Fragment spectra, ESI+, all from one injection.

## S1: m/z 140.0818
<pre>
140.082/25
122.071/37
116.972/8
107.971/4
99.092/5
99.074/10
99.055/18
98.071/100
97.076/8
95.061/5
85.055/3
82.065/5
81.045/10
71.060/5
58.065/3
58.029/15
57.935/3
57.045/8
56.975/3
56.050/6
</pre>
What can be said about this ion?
The ion is C6H10N3O+. Confidence 0.99. Eluted at 565 s.
Assigned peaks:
m/z 56.050 C3H6N+
m/z 57.045 C2H5N2+
m/z 58.029 C2H4NO+
m/z 71.060 C3H7N2+
m/z 81.045 C4H5N2+
m/z 82.065 C5H8N+
m/z 95.061 C5H7N2+
m/z 97.076 C5H9N2+
m/z 98.071 C4H8N3+
m/z 99.055 C4H7N2O+
m/z 122.071 C6H8N3+
m/z 140.082 C6H10N3O+ (precursor)

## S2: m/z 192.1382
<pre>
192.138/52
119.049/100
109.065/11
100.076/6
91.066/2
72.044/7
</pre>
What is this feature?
The ion is C12H18NO+. Likely class: Benzene and substituted derivatives. Confidence 1.00. Eluted at 571 s.
Assigned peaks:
m/z 72.044 C3H6NO+
m/z 100.076 C5H10NO+
m/z 109.065 C7H9O+
m/z 119.049 C8H7O+
m/z 192.138 C12H18NO+ (precursor)

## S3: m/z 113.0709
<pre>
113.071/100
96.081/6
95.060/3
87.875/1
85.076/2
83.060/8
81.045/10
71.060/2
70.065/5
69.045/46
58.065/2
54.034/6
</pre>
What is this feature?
Ion C5H9N2O+, likely [M+H]+ of C5H8N2O; structure open. Confidence 0.99. Eluted at 573 s.
Assigned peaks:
m/z 54.034 C3H4N+
m/z 58.065 C3H8N+
m/z 69.045 C3H5N2+
m/z 70.065 C4H8N+
m/z 71.060 C3H7N2+
m/z 81.045 C4H5N2+
m/z 83.060 C4H7N2+
m/z 95.060 C5H7N2+
m/z 113.071 C5H9N2O+ (precursor)
Candidates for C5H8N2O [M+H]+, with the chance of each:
0.23 1-(methoxymethyl)imidazole, COCn1ccnc1
0.04 2-methoxy-1,2-dihydropyrazine, COC1C=NC=CN1
0.73 something else

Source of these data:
Sample origin: Mus musculus
Mass spectrometer: Q Exactive
Sample metadata: extract: 70% methanol; material: cecum
Project: BAAT knockout mouse metabolome
Tags: Mouse, bile acid, BAAT
Repository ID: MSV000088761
